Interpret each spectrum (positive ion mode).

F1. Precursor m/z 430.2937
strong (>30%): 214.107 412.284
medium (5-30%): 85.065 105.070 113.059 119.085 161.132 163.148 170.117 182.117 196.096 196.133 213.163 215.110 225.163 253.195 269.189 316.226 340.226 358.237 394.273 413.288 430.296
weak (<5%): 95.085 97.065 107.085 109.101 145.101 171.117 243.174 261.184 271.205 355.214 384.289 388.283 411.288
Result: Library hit: C1C(C)CC(C)C2C1C=CC(C1(C)OC1C)C2C(=O)c1c(O)c(C(C)CC)n(C)c1O; C26H39NO4; [M+H]+. Elutes at 6.1 min.
Annotated peaks: m/z 430.296 precursor | m/z 412.284 C26H38NO3+ | m/z 394.273 C26H36NO2+ | m/z 388.283 C24H38NO3+ | m/z 384.289 C25H38NO2+ | m/z 358.237 C22H32NO3+ (piece *C1C=CC2CC(C)CC(C)C2C1C(=O)c1c(O)c(C(C)CC)n(C)c1O) | m/z 340.226 C22H30NO2+ | m/z 316.226 C20H30NO2+ | m/z 261.184 C17H25O2+ (piece *C(=O)C1C2C(C)CC(C)CC2C=CC1C1(C)OC1C) | m/z 243.174 C17H23O+ | m/z 225.163 C17H21+ | m/z 214.107 C10H16NO4+ | m/z 213.163 C16H21+ | m/z 196.133 C11H18NO2+ | m/z 196.096 C10H14NO3+ (piece *C(=O)c1c(O)c(C(C)CC)n(C)c1O) | m/z 182.117 C10H16NO2+ | m/z 171.117 C13H15+ | m/z 170.117 C9H16NO2+ (piece *c1c(O)c(C(C)CC)n(C)c1O) | m/z 163.148 C12H19+ | m/z 161.132 C12H17+ | m/z 145.101 C11H13+ | m/z 119.085 C9H11+ | m/z 109.101 C8H13+ | m/z 107.085 C8H11+ | m/z 105.070 C8H9+ | m/z 97.065 C6H9O+ | m/z 95.085 C7H11+

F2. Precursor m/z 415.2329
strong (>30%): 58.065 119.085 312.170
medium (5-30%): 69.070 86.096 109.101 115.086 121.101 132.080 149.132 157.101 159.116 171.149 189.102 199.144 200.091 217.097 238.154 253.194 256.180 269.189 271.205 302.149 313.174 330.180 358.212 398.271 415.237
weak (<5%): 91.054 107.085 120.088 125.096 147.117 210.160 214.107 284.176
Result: Tentative: Tentoxin (C22H30N4O4, [M+H]+), CC(C)CC1NC(=O)C(C)N(C)C(=O)CNC(=O)C(=Cc2ccccc2)N(C)C1=O, or a close isomer. Compound class: Carboxylic acids and derivatives. Elutes at 6.1 min.
Annotated peaks: m/z 415.237 precursor | m/z 358.212 C20H28N3O3+ | m/z 330.180 C18H24N3O3+ | m/z 312.170 C18H22N3O2+ | m/z 302.149 C16H20N3O3+ | m/z 256.180 C16H22N3+ | m/z 238.154 C12H20N3O2+ | m/z 217.097 C12H13N2O2+ | m/z 210.160 C11H20N3O+ | m/z 199.144 C10H19N2O2+ | m/z 189.102 C11H13N2O+ | m/z 171.149 C9H19N2O+ | m/z 132.080 C9H10N+ | m/z 115.086 C5H11N2O+ | m/z 91.054 C7H7+ | m/z 86.096 C5H12N+ | m/z 69.070 C5H9+ | m/z 58.065 C3H8N+

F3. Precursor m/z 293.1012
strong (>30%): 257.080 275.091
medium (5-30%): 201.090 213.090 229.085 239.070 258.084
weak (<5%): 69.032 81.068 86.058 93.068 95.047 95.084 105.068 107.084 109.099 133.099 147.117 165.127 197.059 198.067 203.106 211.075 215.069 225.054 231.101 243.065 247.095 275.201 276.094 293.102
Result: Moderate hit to Altenuene, COc1cc(O)c2c(c1)C1=CC(O)C(O)CC1(C)OC2=O; C15H16O6 as [M+H]+. The formula is firmer than the structure. (Organoheterocyclic compounds / Benzopyrans). Elutes at 6.2 min.
Annotated peaks: m/z 293.102 precursor | m/z 275.091 C15H15O5+ | m/z 257.080 C15H13O4+ | m/z 239.070 C15H11O3+ | m/z 231.101 C14H15O3+ | m/z 229.085 C14H13O3+ | m/z 225.054 C14H9O3+ | m/z 215.069 C13H11O3+ | m/z 213.090 C14H13O2+ | m/z 211.075 C14H11O2+ | m/z 203.106 C13H15O2+ | m/z 201.090 C13H13O2+ | m/z 197.059 C13H9O2+

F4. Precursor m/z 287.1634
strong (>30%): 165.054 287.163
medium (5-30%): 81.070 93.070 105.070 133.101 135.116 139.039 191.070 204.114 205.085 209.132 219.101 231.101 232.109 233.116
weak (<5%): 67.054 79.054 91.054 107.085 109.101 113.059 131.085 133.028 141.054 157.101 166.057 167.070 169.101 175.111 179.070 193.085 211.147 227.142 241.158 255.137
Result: Composition C18H23O3+; not identified further. May be an in-source fragment. Elutes at 6.2 min.
Annotated peaks: m/z 287.163 precursor | m/z 255.137 C17H19O2+ | m/z 233.116 C14H17O3+ | m/z 232.109 C14H16O3+• | m/z 231.101 C14H15O3+ | m/z 219.101 C13H15O3+ | m/z 209.132 C16H17+ | m/z 205.085 C12H13O3+ | m/z 193.085 C11H13O3+ | m/z 191.070 C11H11O3+ | m/z 179.070 C10H11O3+ | m/z 165.054 C9H9O3+ | m/z 139.039 C7H7O3+ | m/z 135.116 C10H15+ | m/z 133.101 C10H13+ | m/z 113.059 C6H9O2+ | m/z 105.070 C8H9+ | m/z 93.070 C7H9+ | m/z 91.054 C7H7+ | m/z 81.070 C6H9+

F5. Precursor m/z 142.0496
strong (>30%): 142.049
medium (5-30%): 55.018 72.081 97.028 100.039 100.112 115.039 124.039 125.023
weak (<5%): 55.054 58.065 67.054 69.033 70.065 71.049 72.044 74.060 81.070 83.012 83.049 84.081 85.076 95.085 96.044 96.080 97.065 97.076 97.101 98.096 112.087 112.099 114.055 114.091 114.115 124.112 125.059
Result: Composition C6H8NO3+; not identified further. Elutes at 6.2 min.
Annotated peaks: m/z 142.049 precursor | m/z 125.023 C6H5O3+ | m/z 124.039 C6H6NO2+ | m/z 115.039 C5H7O3+ | m/z 114.055 C5H8NO2+ | m/z 100.039 C4H6NO2+ | m/z 97.028 C5H5O2+ | m/z 96.044 C5H6NO+ | m/z 83.049 C5H7O+ | m/z 83.012 C4H3O2+ | m/z 72.044 C3H6NO+ | m/z 71.049 C4H7O+ | m/z 70.065 C4H8N+ | m/z 69.033 C4H5O+ | m/z 67.054 C5H7+ | m/z 58.065 C3H8N+ | m/z 55.054 C4H7+ | m/z 55.018 C3H3O+

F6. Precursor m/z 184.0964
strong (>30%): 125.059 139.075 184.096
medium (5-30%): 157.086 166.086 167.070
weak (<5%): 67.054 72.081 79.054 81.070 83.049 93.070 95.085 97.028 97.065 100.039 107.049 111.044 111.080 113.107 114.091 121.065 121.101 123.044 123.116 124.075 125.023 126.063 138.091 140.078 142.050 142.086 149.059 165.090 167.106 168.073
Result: Likely formula C9H13NO3 ([M+H]+, ion C9H14NO3+). Elutes at 6.2 min.
Annotated peaks: m/z 184.096 precursor | m/z 167.070 C9H11O3+ | m/z 166.086 C9H12NO2+ | m/z 157.086 C8H13O3+ | m/z 142.086 C7H12NO2+ | m/z 142.050 C6H8NO3+ | m/z 139.075 C8H11O2+ | m/z 125.059 C7H9O2+ | m/z 124.075 C7H10NO+ | m/z 123.044 C7H7O2+ | m/z 121.065 C8H9O+ | m/z 111.080 C7H11O+ | m/z 111.044 C6H7O2+ | m/z 97.065 C6H9O+ | m/z 93.070 C7H9+ | m/z 83.049 C5H7O+ | m/z 81.070 C6H9+ | m/z 72.081 C4H10N+
Structure candidates for C9H13NO3 [M+H]+, most likely first: 3-Aipta, CC(=O)C1=C(O)C(C(C)C)NC1=O 0.15 | other 0.85

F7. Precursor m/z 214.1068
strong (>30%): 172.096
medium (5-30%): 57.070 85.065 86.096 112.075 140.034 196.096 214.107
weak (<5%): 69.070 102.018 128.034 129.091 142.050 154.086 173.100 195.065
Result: Composition C10H16NO4+; not identified further. Elutes at 6.3 min.
Annotated peaks: m/z 214.107 precursor | m/z 196.096 C10H14NO3+ | m/z 172.096 C8H14NO3+ | m/z 140.034 C6H6NO3+ | m/z 112.075 C6H10NO+ | m/z 86.096 C5H12N+ | m/z 85.065 C5H9O+ | m/z 57.070 C4H9+

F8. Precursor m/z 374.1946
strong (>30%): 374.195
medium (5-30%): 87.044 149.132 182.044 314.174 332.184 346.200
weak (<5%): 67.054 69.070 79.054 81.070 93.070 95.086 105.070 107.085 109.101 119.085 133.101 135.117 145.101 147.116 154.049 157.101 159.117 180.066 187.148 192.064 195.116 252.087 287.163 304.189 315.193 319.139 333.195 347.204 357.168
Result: Composition C21H28NO5+; not identified further. Elutes at 6.3 min.
Annotated peaks: m/z 374.195 precursor | m/z 357.168 C21H25O5+ | m/z 346.200 C20H28NO4+ | m/z 332.184 C19H26NO4+ | m/z 315.193 C20H27O3+ | m/z 314.174 C19H24NO3+ | m/z 304.189 C18H26NO3+ | m/z 287.163 C18H23O3+ | m/z 252.087 C12H14NO5+ | m/z 195.116 C15H15+ | m/z 192.064 C10H10NO3+ | m/z 187.148 C14H19+ | m/z 182.044 C8H8NO4+ | m/z 180.066 C9H10NO3+ | m/z 159.117 C12H15+ | m/z 157.101 C12H13+ | m/z 154.049 C7H8NO3+ | m/z 149.132 C11H17+ | m/z 147.116 C11H15+ | m/z 145.101 C11H13+ | m/z 135.117 C10H15+ | m/z 133.101 C10H13+ | m/z 119.085 C9H11+ | m/z 109.101 C8H13+ | m/z 107.085 C8H11+ | m/z 105.070 C8H9+ | m/z 95.086 C7H11+ | m/z 93.070 C7H9+ | m/z 87.044 C4H7O2+ | m/z 81.070 C6H9+ | m/z 79.054 C6H7+ | m/z 69.070 C5H9+ | m/z 67.054 C5H7+

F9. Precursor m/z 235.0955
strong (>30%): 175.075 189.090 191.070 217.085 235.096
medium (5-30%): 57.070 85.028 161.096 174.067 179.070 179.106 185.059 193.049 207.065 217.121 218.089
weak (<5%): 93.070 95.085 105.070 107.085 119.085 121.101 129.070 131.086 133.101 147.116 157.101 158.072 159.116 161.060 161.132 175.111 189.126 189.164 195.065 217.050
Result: Likely formula C13H14O4 ([M+H]+, ion C13H15O4+). Elutes at 6.3 min.
Annotated peaks: m/z 235.096 precursor | m/z 217.085 C13H13O3+ | m/z 207.065 C11H11O4+ | m/z 193.049 C10H9O4+ | m/z 191.070 C11H11O3+ | m/z 189.090 C12H13O2+ | m/z 185.059 C12H9O2+ | m/z 179.106 C11H15O2+ | m/z 179.070 C10H11O3+ | m/z 175.075 C11H11O2+ | m/z 174.067 C11H10O2+• | m/z 161.096 C11H13O+ | m/z 147.116 C11H15+ | m/z 133.101 C10H13+ | m/z 129.070 C10H9+ | m/z 119.085 C9H11+ | m/z 95.085 C7H11+ | m/z 85.028 C4H5O2+ | m/z 57.070 C4H9+

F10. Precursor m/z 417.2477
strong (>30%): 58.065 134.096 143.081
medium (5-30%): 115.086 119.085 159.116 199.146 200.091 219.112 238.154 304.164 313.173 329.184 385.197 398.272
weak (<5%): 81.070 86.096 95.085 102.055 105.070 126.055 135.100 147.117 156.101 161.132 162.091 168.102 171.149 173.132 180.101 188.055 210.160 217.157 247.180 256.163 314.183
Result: Likely formula C22H32N4O4 ([M+H]+, ion C22H33N4O4+). Likely class: Carboxylic acids and derivatives. Elutes at 6.3 min.
Annotated peaks: m/z 304.164 C16H22N3O3+ | m/z 238.154 C12H20N3O2+ | m/z 219.112 C12H15N2O2+ | m/z 210.160 C11H20N3O+ | m/z 200.091 C9H14NO4+ | m/z 173.132 C13H17+ | m/z 171.149 C9H19N2O+ | m/z 162.091 C10H12NO+ | m/z 159.116 C12H15+ | m/z 156.101 C8H14NO2+ | m/z 143.081 C6H11N2O2+ | m/z 134.096 C9H12N+ | m/z 119.085 C9H11+ | m/z 115.086 C5H11N2O+ | m/z 105.070 C8H9+ | m/z 102.055 C4H8NO2+ | m/z 81.070 C6H9+ | m/z 58.065 C3H8N+
Structure candidates for C22H32N4O4 [M+H]+, most likely first: CC(C)CC1N=C(O)C(C)N(C)C(=O)CN=C(O)C(Cc2ccccc2)N(C)C1=O 0.11 | other 0.89

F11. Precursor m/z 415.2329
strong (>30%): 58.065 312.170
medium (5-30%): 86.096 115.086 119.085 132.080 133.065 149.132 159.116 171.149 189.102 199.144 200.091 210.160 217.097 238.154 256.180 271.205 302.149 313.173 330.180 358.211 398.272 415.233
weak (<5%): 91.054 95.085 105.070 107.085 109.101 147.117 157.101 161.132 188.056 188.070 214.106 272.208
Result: Formula C22H30N4O4, ion [M+H]+. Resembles Tentoxin (c1ccccc1C=C1C(=O)NCC(=O)N(C)C(C)C(=O)NC(CC(C)C)C(=O)N1C) but not peak for peak; possibly an isomer. Compound class: Organic acids and derivatives / Carboxylic acids and derivatives. Elutes at 6.3 min.
Annotated peaks: m/z 415.233 precursor | m/z 358.211 C20H28N3O3+ | m/z 330.180 C18H24N3O3+ | m/z 312.170 C18H22N3O2+ | m/z 302.149 C16H20N3O3+ | m/z 256.180 C16H22N3+ | m/z 238.154 C12H20N3O2+ | m/z 217.097 C12H13N2O2+ | m/z 210.160 C11H20N3O+ | m/z 199.144 C10H19N2O2+ | m/z 189.102 C11H13N2O+ | m/z 188.070 C11H10NO2+ | m/z 171.149 C9H19N2O+ | m/z 132.080 C9H10N+ | m/z 115.086 C5H11N2O+ | m/z 91.054 C7H7+ | m/z 86.096 C5H12N+ | m/z 58.065 C3H8N+

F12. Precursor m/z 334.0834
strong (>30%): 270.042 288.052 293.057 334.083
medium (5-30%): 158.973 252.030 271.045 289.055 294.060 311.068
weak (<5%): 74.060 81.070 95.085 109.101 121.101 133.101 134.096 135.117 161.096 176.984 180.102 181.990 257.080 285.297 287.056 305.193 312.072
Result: Unknown. Elutes at 6.4 min.

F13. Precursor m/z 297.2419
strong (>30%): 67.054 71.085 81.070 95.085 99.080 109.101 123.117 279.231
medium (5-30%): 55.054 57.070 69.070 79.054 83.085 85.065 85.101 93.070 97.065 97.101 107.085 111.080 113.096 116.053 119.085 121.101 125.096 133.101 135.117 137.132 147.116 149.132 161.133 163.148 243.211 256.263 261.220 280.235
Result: Composition C18H33O3+; not identified further. Elutes at 6.4 min.
Annotated peaks: m/z 279.231 C18H31O2+ | m/z 261.220 C18H29O+ | m/z 243.211 C18H27+ | m/z 163.148 C12H19+ | m/z 161.133 C12H17+ | m/z 149.132 C11H17+ | m/z 147.116 C11H15+ | m/z 137.132 C10H17+ | m/z 135.117 C10H15+ | m/z 133.101 C10H13+ | m/z 125.096 C8H13O+ | m/z 123.117 C9H15+ | m/z 121.101 C9H13+ | m/z 119.085 C9H11+ | m/z 113.096 C7H13O+ | m/z 111.080 C7H11O+ | m/z 109.101 C8H13+ | m/z 107.085 C8H11+ | m/z 99.080 C6H11O+ | m/z 97.101 C7H13+ | m/z 97.065 C6H9O+ | m/z 95.085 C7H11+ | m/z 93.070 C7H9+ | m/z 85.101 C6H13+ | m/z 85.065 C5H9O+ | m/z 83.085 C6H11+ | m/z 81.070 C6H9+ | m/z 79.054 C6H7+ | m/z 71.085 C5H11+ | m/z 69.070 C5H9+ | m/z 67.054 C5H7+ | m/z 57.070 C4H9+ | m/z 55.054 C4H7+

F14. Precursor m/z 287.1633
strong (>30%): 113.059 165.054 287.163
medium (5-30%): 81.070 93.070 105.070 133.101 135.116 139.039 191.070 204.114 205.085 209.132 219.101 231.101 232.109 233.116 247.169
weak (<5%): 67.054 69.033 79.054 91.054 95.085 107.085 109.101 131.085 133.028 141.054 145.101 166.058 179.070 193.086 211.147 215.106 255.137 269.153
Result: Composition C18H23O3+; not identified further. Elutes at 6.4 min.
Annotated peaks: m/z 287.163 precursor | m/z 255.137 C17H19O2+ | m/z 233.116 C14H17O3+ | m/z 232.109 C14H16O3+• | m/z 231.101 C14H15O3+ | m/z 219.101 C13H15O3+ | m/z 209.132 C16H17+ | m/z 205.085 C12H13O3+ | m/z 193.086 C11H13O3+ | m/z 191.070 C11H11O3+ | m/z 179.070 C10H11O3+ | m/z 165.054 C9H9O3+ | m/z 139.039 C7H7O3+ | m/z 135.116 C10H15+ | m/z 133.101 C10H13+ | m/z 113.059 C6H9O2+ | m/z 109.101 C8H13+ | m/z 105.070 C8H9+ | m/z 93.070 C7H9+ | m/z 91.054 C7H7+ | m/z 81.070 C6H9+ | m/z 79.054 C6H7+

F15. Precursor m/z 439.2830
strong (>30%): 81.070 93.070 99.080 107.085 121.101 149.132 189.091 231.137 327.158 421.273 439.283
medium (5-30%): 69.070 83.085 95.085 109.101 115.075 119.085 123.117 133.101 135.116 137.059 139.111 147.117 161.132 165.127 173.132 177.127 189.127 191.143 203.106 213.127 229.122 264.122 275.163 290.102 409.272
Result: Composition C28H39O4+; not identified further. Elutes at 6.4 min.
Annotated peaks: m/z 439.283 precursor | m/z 421.273 C28H37O3+ | m/z 409.272 C27H37O3+ | m/z 327.158 C20H23O4+ | m/z 275.163 C17H23O3+ | m/z 231.137 C15H19O2+ | m/z 229.122 C15H17O2+ | m/z 213.127 C15H17O+ | m/z 203.106 C13H15O2+ | m/z 191.143 C13H19O+ | m/z 189.127 C13H17O+ | m/z 189.091 C12H13O2+ | m/z 177.127 C12H17O+ | m/z 173.132 C13H17+ | m/z 165.127 C11H17O+ | m/z 161.132 C12H17+ | m/z 149.132 C11H17+ | m/z 147.117 C11H15+ | m/z 139.111 C9H15O+ | m/z 137.059 C8H9O2+ | m/z 135.116 C10H15+ | m/z 133.101 C10H13+ | m/z 123.117 C9H15+ | m/z 121.101 C9H13+ | m/z 119.085 C9H11+ | m/z 115.075 C6H11O2+ | m/z 109.101 C8H13+ | m/z 107.085 C8H11+ | m/z 99.080 C6H11O+ | m/z 95.085 C7H11+ | m/z 93.070 C7H9+ | m/z 83.085 C6H11+ | m/z 81.070 C6H9+ | m/z 69.070 C5H9+

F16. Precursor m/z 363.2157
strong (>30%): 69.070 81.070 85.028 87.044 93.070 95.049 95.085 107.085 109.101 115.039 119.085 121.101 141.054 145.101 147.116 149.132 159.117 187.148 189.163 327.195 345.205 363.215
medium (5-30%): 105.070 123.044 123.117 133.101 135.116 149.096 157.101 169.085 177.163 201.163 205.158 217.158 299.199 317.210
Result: Likely formula C21H30O5 ([M+H]+, ion C21H31O5+). Elutes at 6.4 min.
Annotated peaks: m/z 363.215 precursor | m/z 345.205 C21H29O4+ | m/z 327.195 C21H27O3+ | m/z 317.210 C20H29O3+ | m/z 299.199 C20H27O2+ | m/z 217.158 C15H21O+ | m/z 205.158 C14H21O+ | m/z 201.163 C15H21+ | m/z 189.163 C14H21+ | m/z 187.148 C14H19+ | m/z 177.163 C13H21+ | m/z 169.085 C9H13O3+ | m/z 159.117 C12H15+ | m/z 157.101 C12H13+ | m/z 149.132 C11H17+ | m/z 149.096 C10H13O+ | m/z 147.116 C11H15+ | m/z 145.101 C11H13+ | m/z 141.054 C7H9O3+ | m/z 135.116 C10H15+ | m/z 133.101 C10H13+ | m/z 123.117 C9H15+ | m/z 123.044 C7H7O2+ | m/z 121.101 C9H13+ | m/z 119.085 C9H11+ | m/z 115.039 C5H7O3+ | m/z 109.101 C8H13+ | m/z 107.085 C8H11+ | m/z 105.070 C8H9+ | m/z 95.085 C7H11+ | m/z 95.049 C6H7O+ | m/z 93.070 C7H9+ | m/z 87.044 C4H7O2+ | m/z 85.028 C4H5O2+ | m/z 81.070 C6H9+ | m/z 69.070 C5H9+

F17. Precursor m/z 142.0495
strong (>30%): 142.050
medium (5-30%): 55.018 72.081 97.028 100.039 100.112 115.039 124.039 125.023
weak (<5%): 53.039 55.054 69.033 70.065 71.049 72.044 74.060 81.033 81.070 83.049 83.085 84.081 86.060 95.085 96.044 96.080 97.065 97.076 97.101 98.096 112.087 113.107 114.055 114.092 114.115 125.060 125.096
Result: Composition C6H8NO3+; not identified further. Elutes at 6.4 min.
Annotated peaks: m/z 142.050 precursor | m/z 125.023 C6H5O3+ | m/z 124.039 C6H6NO2+ | m/z 115.039 C5H7O3+ | m/z 114.055 C5H8NO2+ | m/z 100.039 C4H6NO2+ | m/z 97.028 C5H5O2+ | m/z 96.044 C5H6NO+ | m/z 86.060 C4H8NO+ | m/z 83.049 C5H7O+ | m/z 81.033 C5H5O+ | m/z 72.044 C3H6NO+ | m/z 71.049 C4H7O+ | m/z 70.065 C4H8N+ | m/z 69.033 C4H5O+ | m/z 55.054 C4H7+ | m/z 55.018 C3H3O+ | m/z 53.039 C4H5+

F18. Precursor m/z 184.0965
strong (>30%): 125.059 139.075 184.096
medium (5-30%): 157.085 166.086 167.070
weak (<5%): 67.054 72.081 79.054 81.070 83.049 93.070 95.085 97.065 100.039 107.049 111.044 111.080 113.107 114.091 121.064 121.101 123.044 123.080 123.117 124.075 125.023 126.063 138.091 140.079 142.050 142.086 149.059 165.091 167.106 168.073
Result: Likely formula C9H13NO3 ([M+H]+, ion C9H14NO3+). Elutes at 6.4 min.
Annotated peaks: m/z 184.096 precursor | m/z 167.070 C9H11O3+ | m/z 166.086 C9H12NO2+ | m/z 157.085 C8H13O3+ | m/z 142.086 C7H12NO2+ | m/z 142.050 C6H8NO3+ | m/z 139.075 C8H11O2+ | m/z 125.059 C7H9O2+ | m/z 124.075 C7H10NO+ | m/z 123.044 C7H7O2+ | m/z 121.064 C8H9O+ | m/z 111.080 C7H11O+ | m/z 97.065 C6H9O+ | m/z 93.070 C7H9+ | m/z 83.049 C5H7O+ | m/z 81.070 C6H9+ | m/z 72.081 C4H10N+
Structure candidates for C9H13NO3 [M+H]+, most likely first: 3-Aipta, CC(=O)C1=C(O)C(C(C)C)NC1=O 0.15 | other 0.85

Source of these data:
Organism or sample type: Alternaria
Mass spectrometer: Q Exactive
Time: 3 weeks
Extract: ethyl acetate
Material: fungal culture extract
Method: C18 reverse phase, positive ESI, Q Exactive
Project: Chemical and Genetic Fungal Diversity
